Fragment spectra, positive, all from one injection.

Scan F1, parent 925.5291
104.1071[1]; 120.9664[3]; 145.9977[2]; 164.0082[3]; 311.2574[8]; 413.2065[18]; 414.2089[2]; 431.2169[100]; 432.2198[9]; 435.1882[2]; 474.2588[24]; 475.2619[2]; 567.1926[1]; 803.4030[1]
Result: The ion is C42H84N2NaO14P2+. (p = 0.98). RT 19.4 min.
Peaks:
  311.2574 C17H36NaO3+

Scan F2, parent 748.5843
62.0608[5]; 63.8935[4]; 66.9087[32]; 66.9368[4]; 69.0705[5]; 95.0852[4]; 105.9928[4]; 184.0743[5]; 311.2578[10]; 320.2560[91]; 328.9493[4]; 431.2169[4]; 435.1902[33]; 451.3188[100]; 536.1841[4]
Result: The ion is C41H83NO8P+. (p = 1.00). RT 19.5 min.
Peaks:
  451.3188 C23H48O6P+
  311.2578 C19H35O3+
  184.0743 C5H15NO4P+
  69.0705 C5H9+
  62.0608 C2H8NO+

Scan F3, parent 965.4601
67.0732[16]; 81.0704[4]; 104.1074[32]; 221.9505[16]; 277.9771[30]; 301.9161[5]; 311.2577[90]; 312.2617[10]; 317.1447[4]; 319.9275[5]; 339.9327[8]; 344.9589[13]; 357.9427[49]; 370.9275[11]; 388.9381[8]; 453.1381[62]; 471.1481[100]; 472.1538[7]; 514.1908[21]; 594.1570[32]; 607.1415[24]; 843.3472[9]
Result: No annotation. RT 18.8 min.

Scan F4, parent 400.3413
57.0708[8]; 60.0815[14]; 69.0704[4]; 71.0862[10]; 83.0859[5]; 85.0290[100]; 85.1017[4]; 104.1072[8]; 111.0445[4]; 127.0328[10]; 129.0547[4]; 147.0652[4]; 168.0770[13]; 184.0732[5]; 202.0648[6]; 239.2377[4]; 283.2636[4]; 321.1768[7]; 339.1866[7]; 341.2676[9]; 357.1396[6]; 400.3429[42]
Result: CAR 16:0, C23H45NO4, [M+H]+; acylcarnitine by its class-specific fragments. RT 18.4 min.
Peaks:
  400.3429 precursor
  129.0547 C6H9O3+
  104.1072 C5H14NO+
  85.1017 C6H13+
  85.0290 C4H5O2+
  83.0859 C6H11+
  71.0862 C5H11+
  69.0704 C5H9+
  60.0815 C3H10N+
  57.0708 C4H9+

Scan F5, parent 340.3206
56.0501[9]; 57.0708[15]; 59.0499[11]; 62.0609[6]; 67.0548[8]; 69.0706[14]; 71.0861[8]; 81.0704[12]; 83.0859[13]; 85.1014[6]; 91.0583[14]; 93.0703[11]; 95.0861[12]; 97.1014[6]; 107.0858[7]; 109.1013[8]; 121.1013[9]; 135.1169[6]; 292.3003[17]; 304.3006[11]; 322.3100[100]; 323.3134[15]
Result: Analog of SPB 17:1;O2; mass difference +54.0470, +C4H6. Formula C21H41NO2, [M+H]+. The link is tentative. RT 19.4 min.
Peaks:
  322.3100 C21H40NO+ loss of H2O
  304.3006 C21H38N+ loss of 2 H2O
  292.3003 C20H38N+ loss of CH4O2
  135.1169 C10H15+
  121.1013 C9H13+
  109.1013 C8H13+
  107.0858 C8H11+
  97.1014 C7H13+
  95.0861 C7H11+
  93.0703 C7H9+
  85.1014 C6H13+
  83.0859 C6H11+
  81.0704 C6H9+
  71.0861 C5H11+
  69.0706 C5H9+
  67.0548 C5H7+
  57.0708 C4H9+
  56.0501 C3H6N+

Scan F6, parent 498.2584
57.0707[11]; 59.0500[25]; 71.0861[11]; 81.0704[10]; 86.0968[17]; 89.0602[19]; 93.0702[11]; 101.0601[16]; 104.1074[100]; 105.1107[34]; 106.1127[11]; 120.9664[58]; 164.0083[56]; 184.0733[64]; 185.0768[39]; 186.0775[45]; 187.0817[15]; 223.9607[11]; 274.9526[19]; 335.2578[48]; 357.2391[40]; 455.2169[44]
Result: The ion is C23H42NNaO7P+. (p = 0.97). RT 18.6 min.
Peaks:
  455.2169 C21H37NaO7P+ loss of C2H5N
  186.0775 C8H12NO4+
  164.0083 C2H8NNaO4P+
  104.1074 C5H14NO+
  101.0601 C5H9O2+
  93.0702 C7H9+
  89.0602 C4H9O2+
  86.0968 C5H12N+
  81.0704 C6H9+
  71.0861 C5H11+
  59.0500 C3H7O+
  57.0707 C4H9+

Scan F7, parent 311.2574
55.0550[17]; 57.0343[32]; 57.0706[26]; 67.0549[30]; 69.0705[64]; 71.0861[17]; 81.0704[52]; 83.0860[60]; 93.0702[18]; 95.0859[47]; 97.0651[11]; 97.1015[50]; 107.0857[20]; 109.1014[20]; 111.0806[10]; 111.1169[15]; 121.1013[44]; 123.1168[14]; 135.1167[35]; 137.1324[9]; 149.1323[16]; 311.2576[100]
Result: The ion is C19H35O3+. (p = 1.00). RT 17.5 min.
Peaks:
  311.2576 precursor
  149.1323 C11H17+ loss of C8H18O3
  137.1324 C10H17+ loss of C9H18O3
  135.1167 C10H15+ loss of C9H20O3
  123.1168 C9H15+ loss of C10H20O3
  121.1013 C9H13+ loss of C10H22O3
  111.1169 C8H15+
  111.0806 C7H11O+
  109.1014 C8H13+
  107.0857 C8H11+
  97.1015 C7H13+
  97.0651 C6H9O+
  95.0859 C7H11+
  93.0702 C7H9+
  83.0860 C6H11+
  81.0704 C6H9+
  71.0861 C5H11+
  69.0705 C5H9+
  67.0549 C5H7+
  57.0706 C4H9+
  57.0343 C3H5O+
  55.0550 C4H7+

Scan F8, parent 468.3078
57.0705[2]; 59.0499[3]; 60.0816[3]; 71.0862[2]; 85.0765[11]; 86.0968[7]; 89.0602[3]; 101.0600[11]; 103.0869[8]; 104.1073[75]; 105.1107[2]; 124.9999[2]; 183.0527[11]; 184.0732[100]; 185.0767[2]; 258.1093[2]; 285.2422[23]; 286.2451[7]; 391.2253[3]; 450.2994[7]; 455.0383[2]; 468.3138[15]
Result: [M+H]+ of LPC 14:0, C22H46NO7P (rule-based lipid annotation). Branching and the place of the chain on the backbone are not determined. RT 16.5 min.
Peaks:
  468.3138 precursor
  450.2994 C22H45NO6P+ loss of H2O
  285.2422 C17H33O3+ loss of C5H14NO4P
  184.0732 C5H15NO4P+
  183.0527 C8H9NO4+•
  104.1073 C5H14NO+
  101.0600 C5H9O2+
  86.0968 C5H12N+

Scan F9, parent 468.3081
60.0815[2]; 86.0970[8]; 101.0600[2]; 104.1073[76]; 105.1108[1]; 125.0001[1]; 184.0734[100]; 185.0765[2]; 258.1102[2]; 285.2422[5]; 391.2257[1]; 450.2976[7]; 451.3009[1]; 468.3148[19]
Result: Fragments are those of a lysophosphatidylcholine. Mass fits LPC 14:0, C22H46NO7P, as [M+H]+. RT 16.0 min.
Peaks:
  468.3148 precursor
  450.2976 C22H45NO6P+ loss of H2O
  285.2422 C17H33O3+ loss of C5H14NO4P
  184.0734 C5H15NO4P+
  104.1073 C5H14NO+
  86.0970 C5H12N+

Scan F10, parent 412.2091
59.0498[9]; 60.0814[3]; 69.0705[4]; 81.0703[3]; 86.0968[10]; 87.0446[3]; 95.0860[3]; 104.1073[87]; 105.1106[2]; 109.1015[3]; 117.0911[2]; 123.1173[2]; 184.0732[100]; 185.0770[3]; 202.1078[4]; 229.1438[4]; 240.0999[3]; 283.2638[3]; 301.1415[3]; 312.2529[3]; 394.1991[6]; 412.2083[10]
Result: C17H35NO8P+; most likely C17H34NO8P as [M+H]+. No structure assigned. (p = 0.94). RT 18.2 min.
Peaks:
  412.2083 precursor
  394.1991 C17H33NO7P+ loss of H2O
  184.0732 C5H15NO4P+
  104.1073 C5H14NO+
  86.0968 C5H12N+
  59.0498 C3H7O+

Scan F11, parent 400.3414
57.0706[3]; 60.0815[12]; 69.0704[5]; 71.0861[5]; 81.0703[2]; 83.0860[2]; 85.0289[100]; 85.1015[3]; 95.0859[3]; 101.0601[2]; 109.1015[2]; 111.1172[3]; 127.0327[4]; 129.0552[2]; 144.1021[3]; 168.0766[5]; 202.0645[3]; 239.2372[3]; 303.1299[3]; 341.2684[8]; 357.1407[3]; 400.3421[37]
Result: The ion is C23H46NO4+. (p = 1.00). RT 18.9 min.
Peaks:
  400.3421 precursor
  341.2684 C20H37O4+ loss of C3H9N
  85.0289 C4H5O2+
  71.0861 C5H11+
  69.0704 C5H9+
  60.0815 C3H10N+

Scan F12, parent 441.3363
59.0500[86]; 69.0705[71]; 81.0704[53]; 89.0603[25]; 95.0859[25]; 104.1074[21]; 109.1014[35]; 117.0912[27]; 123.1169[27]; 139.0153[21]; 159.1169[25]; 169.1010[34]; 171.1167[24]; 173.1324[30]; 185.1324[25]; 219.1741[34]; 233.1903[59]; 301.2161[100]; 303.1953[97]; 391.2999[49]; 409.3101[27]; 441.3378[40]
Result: The ion is C29H45O3+. Class: Steroids and steroid derivatives. (p = 0.97). RT 18.5 min.
Peaks:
  441.3378 precursor
  409.3101 C28H41O2+ loss of CH4O
  391.2999 C28H39O+ loss of CH6O2
  303.1953 C19H27O3+ loss of C10H18
  301.2161 C20H29O2+ loss of C9H16O
  233.1903 C16H25O+
  219.1741 C15H23O+
  185.1324 C14H17+
  173.1324 C13H17+
  171.1167 C13H15+
  169.1010 C13H13+
  159.1169 C12H15+
  123.1169 C9H15+
  117.0912 C6H13O2+
  109.1014 C8H13+
  95.0859 C7H11+
  81.0704 C6H9+
  69.0705 C5H9+
  59.0500 C3H7O+

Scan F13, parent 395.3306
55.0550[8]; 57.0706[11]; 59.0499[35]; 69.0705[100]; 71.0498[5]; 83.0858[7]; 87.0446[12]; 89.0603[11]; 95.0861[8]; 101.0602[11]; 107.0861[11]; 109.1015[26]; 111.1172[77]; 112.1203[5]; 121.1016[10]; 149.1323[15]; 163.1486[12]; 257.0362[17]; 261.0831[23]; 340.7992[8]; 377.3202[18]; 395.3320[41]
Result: Ion formula probably C28H43O+. (p = 0.90). RT 15.5 min.
Peaks:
  395.3320 precursor
  377.3202 C28H41+ loss of H2O
  163.1486 C12H19+
  149.1323 C11H17+
  121.1016 C9H13+
  111.1172 C8H15+
  109.1015 C8H13+
  107.0861 C8H11+
  95.0861 C7H11+
  83.0858 C6H11+
  71.0498 C4H7O+
  69.0705 C5H9+
  59.0499 C3H7O+
  57.0706 C4H9+
  55.0550 C4H7+

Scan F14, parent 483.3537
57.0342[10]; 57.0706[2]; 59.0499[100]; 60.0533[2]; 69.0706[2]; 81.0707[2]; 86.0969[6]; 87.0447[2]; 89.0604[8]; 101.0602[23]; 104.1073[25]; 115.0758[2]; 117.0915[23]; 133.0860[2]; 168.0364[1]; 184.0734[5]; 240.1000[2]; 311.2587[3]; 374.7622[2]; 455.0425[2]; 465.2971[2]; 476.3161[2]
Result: The ion is C24H51O9+. (p = 0.91). RT 16.6 min.
Peaks:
  117.0915 C6H13O2+
  101.0602 C5H9O2+
  89.0604 C4H9O2+
  59.0499 C3H7O+
  57.0342 C3H5O+

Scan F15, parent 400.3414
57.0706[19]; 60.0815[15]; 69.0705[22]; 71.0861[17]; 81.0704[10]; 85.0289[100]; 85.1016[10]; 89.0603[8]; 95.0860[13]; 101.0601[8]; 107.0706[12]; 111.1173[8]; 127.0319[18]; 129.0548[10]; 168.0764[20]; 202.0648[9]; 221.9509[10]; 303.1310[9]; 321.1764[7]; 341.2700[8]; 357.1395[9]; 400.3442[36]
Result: Lipid: CAR 16:0 (C23H45NO4, [M+H]+). RT 19.5 min.
Peaks:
  400.3442 precursor
  341.2700 C20H37O4+ loss of C3H9N
  129.0548 C6H9O3+
  111.1173 C8H15+
  107.0706 C4H11O3+
  101.0601 C5H9O2+
  95.0860 C7H11+
  85.1016 C6H13+
  85.0289 C4H5O2+
  81.0704 C6H9+
  71.0861 C5H11+
  69.0705 C5H9+
  60.0815 C3H10N+
  57.0706 C4H9+

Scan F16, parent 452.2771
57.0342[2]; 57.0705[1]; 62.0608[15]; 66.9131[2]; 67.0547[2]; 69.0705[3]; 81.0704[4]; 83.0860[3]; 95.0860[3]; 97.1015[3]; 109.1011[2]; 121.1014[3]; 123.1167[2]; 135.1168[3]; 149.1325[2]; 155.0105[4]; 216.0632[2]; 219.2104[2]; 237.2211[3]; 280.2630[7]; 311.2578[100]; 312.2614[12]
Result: LPE 16:1, C21H42NO7P, [M+H]+; lysophosphatidylethanolamine by its class-specific fragments. RT 18.8 min.
Peaks:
  311.2578 C19H35O3+ loss of C2H8NO4P
  155.0105 C3H8O5P+
  62.0608 C2H8NO+

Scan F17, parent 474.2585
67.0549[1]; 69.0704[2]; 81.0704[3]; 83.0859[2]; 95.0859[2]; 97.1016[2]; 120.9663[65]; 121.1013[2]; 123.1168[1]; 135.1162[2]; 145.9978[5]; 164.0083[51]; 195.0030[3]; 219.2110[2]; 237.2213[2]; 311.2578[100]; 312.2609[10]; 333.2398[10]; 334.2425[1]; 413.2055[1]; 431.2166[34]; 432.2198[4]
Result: The ion is C21H42NNaO7P+. (p = 1.00). RT 17.5 min.
Peaks:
  431.2166 C19H37NaO7P+ loss of C2H5N
  333.2398 C19H34NaO3+ loss of C2H8NO4P
  164.0083 C2H8NNaO4P+
  145.9978 C2H6NNaO3P+

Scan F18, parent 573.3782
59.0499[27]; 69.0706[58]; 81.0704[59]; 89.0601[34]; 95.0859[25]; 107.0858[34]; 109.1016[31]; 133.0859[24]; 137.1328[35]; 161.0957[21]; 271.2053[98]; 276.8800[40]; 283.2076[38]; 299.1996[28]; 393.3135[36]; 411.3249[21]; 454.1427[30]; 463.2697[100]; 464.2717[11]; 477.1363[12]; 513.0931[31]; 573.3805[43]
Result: C34H53O7+; most likely C34H52O7 as [M+H]+. No structure assigned. (p = 0.93). RT 19.2 min.
Peaks:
  573.3805 precursor
  463.2697 C26H39O7+ loss of C8H14
  283.2076 C20H27O+
  271.2053 C19H27O+
  161.0957 C11H13O+
  137.1328 C10H17+
  109.1016 C8H13+
  107.0858 C8H11+
  95.0859 C7H11+
  81.0704 C6H9+
  69.0706 C5H9+
  59.0499 C3H7O+

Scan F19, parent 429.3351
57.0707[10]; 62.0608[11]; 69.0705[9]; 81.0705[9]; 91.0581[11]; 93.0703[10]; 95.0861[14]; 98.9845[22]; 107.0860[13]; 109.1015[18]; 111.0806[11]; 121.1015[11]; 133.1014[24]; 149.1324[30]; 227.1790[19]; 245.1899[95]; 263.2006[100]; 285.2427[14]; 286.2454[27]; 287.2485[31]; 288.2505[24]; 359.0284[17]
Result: The ion is C28H45O3+. (p = 0.96). RT 17.2 min.
Peaks:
  285.2427 C17H33O3+ loss of C11H12
  263.2006 C17H27O2+ loss of C11H18O
  245.1899 C17H25O+ loss of C11H20O2
  227.1790 C17H23+
  149.1324 C11H17+
  133.1014 C10H13+
  121.1015 C9H13+
  111.0806 C7H11O+
  109.1015 C8H13+
  107.0860 C8H11+
  95.0861 C7H11+
  93.0703 C7H9+
  81.0705 C6H9+
  69.0705 C5H9+
  57.0707 C4H9+

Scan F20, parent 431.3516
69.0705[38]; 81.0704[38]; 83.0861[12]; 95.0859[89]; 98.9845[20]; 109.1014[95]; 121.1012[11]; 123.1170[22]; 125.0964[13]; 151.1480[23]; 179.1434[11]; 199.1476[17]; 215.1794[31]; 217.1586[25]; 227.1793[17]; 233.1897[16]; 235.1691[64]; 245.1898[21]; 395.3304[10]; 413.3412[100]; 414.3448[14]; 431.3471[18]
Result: The ion is C28H47O3+. (p = 1.00). RT 16.1 min.
Peaks:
  413.3412 C28H45O2+ loss of H2O
  395.3304 C28H43O+ loss of 2 H2O
  245.1898 C17H25O+ loss of C11H22O2
  235.1691 C15H23O2+ loss of C13H24O
  233.1897 C16H25O+ loss of C12H22O2
  227.1793 C17H23+
  217.1586 C15H21O+
  215.1794 C16H23+
  179.1434 C12H19O+
  151.1480 C11H19+
  125.0964 C8H13O+
  123.1170 C9H15+
  121.1012 C9H13+
  109.1014 C8H13+
  95.0859 C7H11+
  83.0861 C6H11+
  81.0704 C6H9+
  69.0705 C5H9+

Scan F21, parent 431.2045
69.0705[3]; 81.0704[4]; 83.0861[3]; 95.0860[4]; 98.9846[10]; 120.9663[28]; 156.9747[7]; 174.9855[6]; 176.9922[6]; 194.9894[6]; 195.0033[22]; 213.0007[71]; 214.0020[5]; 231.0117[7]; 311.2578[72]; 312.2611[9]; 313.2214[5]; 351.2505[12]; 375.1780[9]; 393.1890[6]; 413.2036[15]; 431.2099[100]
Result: Unassigned. RT 19.0 min.

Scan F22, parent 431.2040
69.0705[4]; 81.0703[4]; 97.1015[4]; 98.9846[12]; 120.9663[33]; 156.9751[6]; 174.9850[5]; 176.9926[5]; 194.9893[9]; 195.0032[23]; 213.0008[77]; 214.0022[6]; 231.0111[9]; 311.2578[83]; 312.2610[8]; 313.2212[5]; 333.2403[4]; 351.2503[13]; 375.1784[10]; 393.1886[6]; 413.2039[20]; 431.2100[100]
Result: No confident match or formula. RT 19.1 min.

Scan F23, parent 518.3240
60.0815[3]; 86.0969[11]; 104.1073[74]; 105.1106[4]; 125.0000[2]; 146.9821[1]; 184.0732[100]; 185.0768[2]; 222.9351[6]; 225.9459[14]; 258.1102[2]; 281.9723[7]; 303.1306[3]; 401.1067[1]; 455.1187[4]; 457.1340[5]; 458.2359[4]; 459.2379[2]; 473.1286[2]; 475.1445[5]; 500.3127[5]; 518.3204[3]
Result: Fragments are those of a lysophosphatidylcholine. Mass fits LPC 18:3, C26H48NO7P, as [M+H]+. Double-bond position and branching are not determined. RT 18.8 min.
Peaks:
  518.3204 precursor
  184.0732 C5H15NO4P+
  104.1073 C5H14NO+
  86.0969 C5H12N+

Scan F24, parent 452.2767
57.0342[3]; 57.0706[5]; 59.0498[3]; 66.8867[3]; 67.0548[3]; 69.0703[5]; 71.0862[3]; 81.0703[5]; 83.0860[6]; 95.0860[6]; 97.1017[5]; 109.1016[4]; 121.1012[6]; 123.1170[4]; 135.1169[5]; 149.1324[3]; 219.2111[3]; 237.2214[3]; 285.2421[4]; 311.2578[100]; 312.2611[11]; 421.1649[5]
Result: Fragments are those of a lysophosphatidylethanolamine. Mass fits LPE 16:1, C21H42NO7P, as [M+H]+. Double-bond position and branching are not determined. RT 17.2 min.
Peaks:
  311.2578 C19H35O3+ loss of C2H8NO4P
  285.2421 C17H33O3+ loss of C4H10NO4P
  135.1169 C10H15+
  121.1012 C9H13+
  97.1017 C7H13+
  95.0860 C7H11+
  83.0860 C6H11+
  81.0703 C6H9+
  69.0703 C5H9+
  57.0706 C4H9+

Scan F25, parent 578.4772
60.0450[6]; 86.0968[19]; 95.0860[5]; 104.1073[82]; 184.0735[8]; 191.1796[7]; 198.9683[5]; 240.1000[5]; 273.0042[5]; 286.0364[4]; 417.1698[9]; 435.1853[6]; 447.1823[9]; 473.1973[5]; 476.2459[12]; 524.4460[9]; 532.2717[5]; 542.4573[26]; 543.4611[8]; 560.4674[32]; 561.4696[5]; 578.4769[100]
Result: Ion formula probably C35H64NO5+. (p = 0.69). RT 16.6 min.
Chance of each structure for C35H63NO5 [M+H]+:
  7% 35-Amino-30,31,32,33,34-bacteriohopanepentol, CC(C(O)C(O)C(O)C(O)C(O)CN)C1CCC2(C)C1CCC1(C)C2CCC2C3(C)CCCC(C)(C)C3CCC21C
  4% CC1(C)CCCC2(C)C1CCC1(C)C2CCC2C3(C)CCC(C(CO)CC(O)C(O)C(O)C(O)CN)C3CCC21C
  89% none of these
Peaks:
  578.4769 precursor
  560.4674 C35H62NO4+ loss of H2O
  542.4573 C35H60NO3+ loss of 2 H2O
  524.4460 C35H58NO2+ loss of 3 H2O
  191.1796 C14H23+
  104.1073 C5H14NO+
  95.0860 C7H11+
  86.0968 C5H12N+
  60.0450 C2H6NO+

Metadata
Species: Bathymodiolus azoricus
Mass spectrometer: Q Exactive
Preparation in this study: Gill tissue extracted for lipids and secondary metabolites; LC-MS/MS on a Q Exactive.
Sample: material: gill tissue
Title: Bathymodiolus comp
Accession: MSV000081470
